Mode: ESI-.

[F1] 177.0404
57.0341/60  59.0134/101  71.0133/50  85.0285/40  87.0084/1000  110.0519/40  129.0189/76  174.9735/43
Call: [M-H]- of 2-keto-3-deoxy-d-gluconic acid (C6H10O6); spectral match. O=C(O)C(=O)CC(O)C(O)CO. Belongs to Organic acids and derivatives / Keto acids and derivatives. RT = 252 s Energy setting: 35.
Peak assignments: 129.0189 = C5H5O4- (CH4O2 lost); 87.0084 = C3H3O3- (C3H6O3 lost); 85.0285 = C4H5O2- (C2H4O4 lost); 71.0133 = C3H3O2-; 59.0134 = C2H3O2- acetate or sugar cross-ring ion; 57.0341 = C3H5O-

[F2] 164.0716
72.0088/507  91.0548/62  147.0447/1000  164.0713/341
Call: Best structure, with high confidence: Phenylalanine, NC(Cc1ccccc1)C(=O)O (C9H11NO2, [M-H]-). Class: Carboxylic acids and derivatives. (p = 0.97). RT = 262 s Energy setting: 35.
Peak assignments: 164.0713 = precursor; 147.0447 = C9H7O2- (NH3 lost); 91.0548 = C7H7- (piece *Cc1ccccc1); 72.0088 = C2H2NO2- (C7H8 lost)
Possible structures for C9H11NO2 [M-H]- (probability): 0.97 Phenylalanine, NC(Cc1ccccc1)C(=O)O; 0.03 other

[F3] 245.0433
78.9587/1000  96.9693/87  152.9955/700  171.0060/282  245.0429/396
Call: The ion is C6H14O8P-. (p = 1.00). RT = 262 s Energy setting: 35.
Peak assignments: 245.0429 = precursor; 171.0060 = C3H8O6P- (C3H6O2 lost); 152.9955 = C3H6O5P- (C3H8O3 lost); 96.9693 = H2O4P-; 78.9587 = O3P-

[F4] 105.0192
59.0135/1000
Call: The ion is C3H5O4-. (p = 1.00). RT = 253 s Energy setting: 35.
Peak assignments: 59.0135 = C2H3O2- (CH2O2 lost)

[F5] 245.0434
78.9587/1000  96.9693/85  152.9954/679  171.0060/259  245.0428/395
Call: The ion is C6H14O8P-. (p = 1.00). RT = 257 s Energy setting: 35.
Peak assignments: 245.0428 = precursor; 171.0060 = C3H8O6P- (C3H6O2 lost); 152.9954 = C3H6O5P- (C3H8O3 lost); 96.9693 = H2O4P-; 78.9587 = O3P-

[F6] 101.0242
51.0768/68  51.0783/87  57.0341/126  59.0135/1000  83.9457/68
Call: C4H5O3-; most likely C4H6O3 as [M-H]-. No structure assigned. (p = 0.92). RT = 255 s Energy setting: 35.
Peak assignments: 59.0135 = C2H3O2- (C2H2O lost); 57.0341 = C3H5O- (CO2 lost)
Possible structures for C4H6O3 [M-H]- (probability): 0.21 3-hydroxybut-3-enoic Acid, C=C(O)CC(=O)O; 0.11 Acetic anhydride, CC(=O)OC(C)=O; 0.04 4-hydroxy-4-methyloxetan-2-one, CC1(O)CC(=O)O1; 0.64 other

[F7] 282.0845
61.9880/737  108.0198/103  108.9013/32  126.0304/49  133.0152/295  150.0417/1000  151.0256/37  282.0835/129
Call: The ion is C10H12N5O5-. (p = 0.99). RT = 256 s Energy setting: 35.
Peak assignments: 282.0835 = precursor; 150.0417 = C5H4N5O-; 126.0304 = C4H4N3O2-; 108.0198 = C4H2N3O-

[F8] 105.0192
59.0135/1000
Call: The ion is C3H5O4-. (p = 1.00). RT = 258 s Energy setting: 35.
Peak assignments: 59.0135 = C2H3O2- (CH2O2 lost)

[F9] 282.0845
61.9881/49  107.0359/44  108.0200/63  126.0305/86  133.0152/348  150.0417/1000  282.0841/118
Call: Putatively Guanosine (C10H13N5O5, [M-H]-): Nc1nc(=O)c2ncn(C3OC(CO)C(O)C3O)c2[nH]1. Compound class: Purine nucleosides. RT = 266 s Energy setting: 35.
Peak assignments: 282.0841 = precursor; 150.0417 = C5H4N5O- (piece *n1cnc2c(=O)nc(N)[nH]c21); 126.0305 = C4H4N3O2-; 108.0200 = C4H2N3O-; 107.0359 = C4H3N4-

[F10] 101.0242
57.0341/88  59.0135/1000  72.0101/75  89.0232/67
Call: The ion is C4H5O3-. (p = 0.91). RT = 265 s Energy setting: 35.
Peak assignments: 59.0135 = C2H3O2- (C2H2O lost); 57.0341 = C3H5O- (CO2 lost)

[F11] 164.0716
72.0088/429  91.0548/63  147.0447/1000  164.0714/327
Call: Best structure, with high confidence: Phenylalanine, NC(Cc1ccccc1)C(=O)O (C9H11NO2, [M-H]-). Class: Carboxylic acids and derivatives. (p = 0.97). RT = 257 s Energy setting: 35.
Peak assignments: 164.0714 = precursor; 147.0447 = C9H7O2- (NH3 lost); 91.0548 = C7H7- (piece *Cc1ccccc1); 72.0088 = C2H2NO2- (C7H8 lost)
Possible structures for C9H11NO2 [M-H]- (probability): 0.97 Phenylalanine, NC(Cc1ccccc1)C(=O)O; 0.03 other

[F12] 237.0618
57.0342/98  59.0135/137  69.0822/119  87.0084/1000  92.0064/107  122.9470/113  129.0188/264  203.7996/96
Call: C8H13O8-; most likely C8H14O8 as [M-H]-. No structure assigned. (p = 0.92). RT = 251 s Energy setting: 35.
Peak assignments: 129.0188 = C5H5O4-; 87.0084 = C3H3O3-; 59.0135 = C2H3O2-; 57.0342 = C3H5O-
Possible structures for C8H14O8 [M-H]- (probability): 0.52 O=C(O)C(=O)CC(O)C(O)C(O)C(O)CO; 0.26 3-Deoxy-manno-oct-2-ulosonic acid, O=C(O)C1(O)CC(O)C(O)C(C(O)CO)O1; 0.22 other

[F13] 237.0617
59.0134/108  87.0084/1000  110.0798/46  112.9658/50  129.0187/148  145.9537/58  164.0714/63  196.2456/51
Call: The ion is C8H13O8-. (p = 0.99). RT = 267 s Energy setting: 35.
Peak assignments: 129.0187 = C5H5O4-; 87.0084 = C3H3O3-; 59.0134 = C2H3O2-
Possible structures for C8H14O8 [M-H]- (probability): 0.31 3-Deoxy-manno-oct-2-ulosonic acid, O=C(O)C1(O)CC(O)C(O)C(C(O)CO)O1; 0.25 O=C(O)C(=O)CC(O)C(O)C(O)C(O)CO; 0.44 other

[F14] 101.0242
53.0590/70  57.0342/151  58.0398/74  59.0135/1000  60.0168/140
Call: C4H5O3-; most likely C4H6O3 as [M-H]-. No structure assigned. (p = 0.95). RT = 260 s Energy setting: 35.
Peak assignments: 59.0135 = C2H3O2- (C2H2O lost); 57.0342 = C3H5O- (CO2 lost)
Possible structures for C4H6O3 [M-H]- (probability): 0.10 3-hydroxybut-3-enoic Acid, C=C(O)CC(=O)O; 0.04 Acetic anhydride, CC(=O)OC(C)=O; 0.86 other

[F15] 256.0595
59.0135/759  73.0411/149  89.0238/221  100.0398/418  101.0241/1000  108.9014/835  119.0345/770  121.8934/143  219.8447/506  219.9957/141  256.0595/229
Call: C8H15ClNO6-; most likely C8H15NO6 as [M+Cl]-. No structure assigned. Class: Organooxygen compounds. (p = 0.98). RT = 259 s Energy setting: 35.
Peak assignments: 256.0595 = precursor; 119.0345 = C4H7O4-; 101.0241 = C4H5O3-; 100.0398 = C4H6NO2-; 89.0238 = C3H5O3-; 59.0135 = C2H3O2-
Possible structures for C8H15NO6 [M+Cl]- (probability): 0.30 N-acetylglucosamine, CC(=O)NC1C(O)OC(CO)C(O)C1O; 0.09 N-Acetyl-D-Mannosamine, CC(=O)NC(C=O)C(O)C(O)C(O)CO; 0.61 other

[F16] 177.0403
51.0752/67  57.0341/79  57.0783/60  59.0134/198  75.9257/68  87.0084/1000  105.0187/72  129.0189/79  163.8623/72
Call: The ion is C6H9O6-. (p = 1.00). RT = 263 s Energy setting: 35.
Peak assignments: 129.0189 = C5H5O4- (CH4O2 lost); 105.0187 = C3H5O4- (C3H4O2 lost); 87.0084 = C3H3O3- (C3H6O3 lost); 59.0134 = C2H3O2-; 57.0341 = C3H5O-

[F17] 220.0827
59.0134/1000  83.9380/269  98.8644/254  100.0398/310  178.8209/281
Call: C8H14NO6-; most likely C8H15NO6 as [M-H]-. No structure assigned. (p = 0.93). RT = 267 s Energy setting: 35.
Peak assignments: 100.0398 = C4H6NO2-; 59.0134 = C2H3O2-
Possible structures for C8H15NO6 [M-H]- (probability): 0.26 N-acetylglucosamine, CC(=O)NC1C(O)OC(CO)C(O)C1O; 0.08 N-Acetyl-D-Mannosamine, CC(=O)NC(C=O)C(O)C(O)C(O)CO; 0.03 N-[(3,4,5,6-tetrahydroxyoxan-2-yl)methyl]acetamide, CC(=O)NCC1OC(O)C(O)C(O)C1O; 0.03 COC1OC(O)C(NC(C)=O)C(O)C1O; 0.60 other

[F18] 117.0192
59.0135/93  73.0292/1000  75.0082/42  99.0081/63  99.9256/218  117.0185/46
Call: The ion is C4H5O4-. (p = 1.00). RT = 265 s Energy setting: 35.
Peak assignments: 117.0185 = precursor; 99.0081 = C4H3O3- (H2O lost); 75.0082 = C2H3O3- (C2H2O lost); 73.0292 = C3H5O2- (CO2 lost); 59.0135 = C2H3O2- (C2H2O2 lost)

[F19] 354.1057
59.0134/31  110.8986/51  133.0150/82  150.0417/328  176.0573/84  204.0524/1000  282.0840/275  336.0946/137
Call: C13H16N5O7-; most likely C13H17N5O7 as [M-H]-. No structure assigned. Class: Purine nucleosides. (p = 0.97). RT = 267 s Energy setting: 35.
Peak assignments: 336.0946 = C13H14N5O6- (H2O lost); 282.0840 = C10H12N5O5- (C3H4O2 lost); 204.0524 = C8H6N5O2-; 176.0573 = C7H6N5O-; 150.0417 = C5H4N5O-
Possible structures for C13H17N5O7 [M-H]- (probability): 0.12 CC1(O)Nc2nc3c(ncn3C3OC(CO)C(O)C3O)c(=O)n2C1O; 0.06 CC(=O)C(O)Nc1nc2c(ncn2C2OC(CO)C(O)C2O)c(=O)[nH]1 (in silico); 0.03 CC1(O)C(O)Nc2nc3c(ncn3C3OC(CO)C(O)C3O)c(=O)n21; 0.79 other

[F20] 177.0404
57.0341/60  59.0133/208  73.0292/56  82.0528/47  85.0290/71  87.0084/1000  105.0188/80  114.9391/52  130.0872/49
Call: C6H10O6, seen as [M-H]-. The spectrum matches 2-keto-3-deoxy-d-gluconic acid, O=C(O)C(=O)CC(O)C(O)CO (MSI level 2). Class: Organic acids and derivatives / Keto acids and derivatives. RT = 258 s Energy setting: 35.
Peak assignments: 87.0084 = C3H3O3- (C3H6O3 lost); 85.0290 = C4H5O2- (C2H4O4 lost); 73.0292 = C3H5O2-; 59.0133 = C2H3O2- acetate or sugar cross-ring ion; 57.0341 = C3H5O-

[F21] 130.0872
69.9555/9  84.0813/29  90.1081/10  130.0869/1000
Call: The ion is C6H12NO2-. Class: Carboxylic acids and derivatives. (p = 1.00). RT = 262 s Energy setting: 35.
Peak assignments: 130.0869 = precursor; 84.0813 = C5H10N- (CH2O2 lost)

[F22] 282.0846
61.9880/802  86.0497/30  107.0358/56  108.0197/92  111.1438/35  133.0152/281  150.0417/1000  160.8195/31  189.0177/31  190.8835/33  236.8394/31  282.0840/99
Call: The ion is C10H12N5O5-. (p = 0.99). RT = 251 s Energy setting: 35.
Peak assignments: 282.0840 = precursor; 150.0417 = C5H4N5O-; 108.0197 = C4H2N3O-; 107.0358 = C4H3N4-

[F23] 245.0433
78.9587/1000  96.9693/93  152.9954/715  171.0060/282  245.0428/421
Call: The ion is C6H14O8P-. (p = 1.00). RT = 267 s Energy setting: 35.
Peak assignments: 245.0428 = precursor; 171.0060 = C3H8O6P- (C3H6O2 lost); 152.9954 = C3H6O5P- (C3H8O3 lost); 96.9693 = H2O4P-; 78.9587 = O3P-

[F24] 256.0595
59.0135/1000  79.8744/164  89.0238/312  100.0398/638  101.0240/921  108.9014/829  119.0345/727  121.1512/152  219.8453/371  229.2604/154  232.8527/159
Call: C8H15ClNO6-; most likely C8H15NO6 as [M+Cl]-. No structure assigned. Class: Organooxygen compounds. (p = 0.97). RT = 253 s Energy setting: 35.
Peak assignments: 119.0345 = C4H7O4-; 101.0240 = C4H5O3-; 100.0398 = C4H6NO2-; 89.0238 = C3H5O3-; 59.0135 = C2H3O2-
Possible structures for C8H15NO6 [M+Cl]- (probability): 0.30 N-acetylglucosamine, CC(=O)NC1C(O)OC(CO)C(O)C1O; 0.09 N-Acetyl-D-Mannosamine, CC(=O)NC(C=O)C(O)C(O)C(O)CO; 0.61 other

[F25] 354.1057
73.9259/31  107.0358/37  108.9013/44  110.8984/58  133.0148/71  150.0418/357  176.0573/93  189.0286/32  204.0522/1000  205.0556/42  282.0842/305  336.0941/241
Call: C13H16N5O7-; most likely C13H17N5O7 as [M-H]-. No structure assigned. Class: Purine nucleosides. (p = 0.97). RT = 256 s Energy setting: 35.
Peak assignments: 336.0941 = C13H14N5O6- (H2O lost); 282.0842 = C10H12N5O5- (C3H4O2 lost); 204.0522 = C8H6N5O2-; 176.0573 = C7H6N5O-; 150.0418 = C5H4N5O-
Possible structures for C13H17N5O7 [M-H]- (probability): 0.12 CC1(O)Nc2nc3c(ncn3C3OC(CO)C(O)C3O)c(=O)n2C1O; 0.06 CC(=O)C(O)Nc1nc2c(ncn2C2OC(CO)C(O)C2O)c(=O)[nH]1 (in silico); 0.03 CC1(O)C(O)Nc2nc3c(ncn3C3OC(CO)C(O)C3O)c(=O)n21; 0.79 other

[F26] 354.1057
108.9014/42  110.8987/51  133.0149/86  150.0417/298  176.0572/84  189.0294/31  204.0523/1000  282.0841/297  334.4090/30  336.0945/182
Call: C13H16N5O7-; most likely C13H17N5O7 as [M-H]-. No structure assigned. Class: Purine nucleosides. (p = 0.97). RT = 261 s Energy setting: 35.
Peak assignments: 336.0945 = C13H14N5O6- (H2O lost); 282.0841 = C10H12N5O5- (C3H4O2 lost); 204.0523 = C8H6N5O2-; 176.0572 = C7H6N5O-; 150.0417 = C5H4N5O-
Possible structures for C13H17N5O7 [M-H]- (probability): 0.12 CC1(O)Nc2nc3c(ncn3C3OC(CO)C(O)C3O)c(=O)n2C1O; 0.06 CC(=O)C(O)Nc1nc2c(ncn2C2OC(CO)C(O)C2O)c(=O)[nH]1 (in silico); 0.03 CC1(O)C(O)Nc2nc3c(ncn3C3OC(CO)C(O)C3O)c(=O)n21; 0.79 other

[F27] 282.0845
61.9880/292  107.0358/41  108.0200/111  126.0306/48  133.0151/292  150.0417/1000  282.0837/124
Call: Putatively Guanosine (C10H13N5O5, [M-H]-): Nc1nc(=O)c2ncn(C3OC(CO)C(O)C3O)c2[nH]1. Class: Nucleosides, nucleotides, and analogues > Purine nucleosides. Possibly an in-source product of F26. RT = 261 s Energy setting: 35.
Peak assignments: 282.0837 = precursor; 150.0417 = C5H4N5O- (piece *n1cnc2c(=O)nc(N)[nH]c21); 126.0306 = C4H4N3O2-; 108.0200 = C4H2N3O-; 107.0358 = C4H3N4-

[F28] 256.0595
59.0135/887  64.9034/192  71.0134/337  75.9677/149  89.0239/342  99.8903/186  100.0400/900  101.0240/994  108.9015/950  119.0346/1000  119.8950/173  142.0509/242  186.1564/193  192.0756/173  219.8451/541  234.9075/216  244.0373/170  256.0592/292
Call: C8H15ClNO6-; most likely C8H15NO6 as [M+Cl]-. No structure assigned. Class: Organooxygen compounds. (p = 0.95). RT = 264 s Energy setting: 35.
Peak assignments: 256.0592 = precursor; 142.0509 = C6H8NO3-; 119.0346 = C4H7O4-; 101.0240 = C4H5O3-; 100.0400 = C4H6NO2-; 89.0239 = C3H5O3-; 71.0134 = C3H3O2-; 59.0135 = C2H3O2-
Possible structures for C8H15NO6 [M+Cl]- (probability): 0.30 N-acetylglucosamine, CC(=O)NC1C(O)OC(CO)C(O)C1O; 0.09 N-Acetyl-D-Mannosamine, CC(=O)NC(C=O)C(O)C(O)C(O)CO; 0.61 other

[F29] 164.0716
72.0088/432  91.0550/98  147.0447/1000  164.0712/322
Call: Best structure, with high confidence: Phenylalanine, NC(Cc1ccccc1)C(=O)O (C9H11NO2, [M-H]-). Class: Carboxylic acids and derivatives. (p = 0.97). RT = 252 s Energy setting: 35.
Peak assignments: 164.0712 = precursor; 147.0447 = C9H7O2- (NH3 lost); 91.0550 = C7H7- (piece *Cc1ccccc1); 72.0088 = C2H2NO2- (C7H8 lost)
Possible structures for C9H11NO2 [M-H]- (probability): 0.97 Phenylalanine, NC(Cc1ccccc1)C(=O)O; 0.03 other

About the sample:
Sample origin: Vibrio cholerae
Acquired on: Thermo Fusion Orbitrap
Study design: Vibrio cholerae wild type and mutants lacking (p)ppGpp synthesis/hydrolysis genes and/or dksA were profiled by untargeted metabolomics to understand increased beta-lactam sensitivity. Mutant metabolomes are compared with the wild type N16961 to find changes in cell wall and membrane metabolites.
Material: bacterial cells
Method: hilic neg
Strain: N16961 background
Sample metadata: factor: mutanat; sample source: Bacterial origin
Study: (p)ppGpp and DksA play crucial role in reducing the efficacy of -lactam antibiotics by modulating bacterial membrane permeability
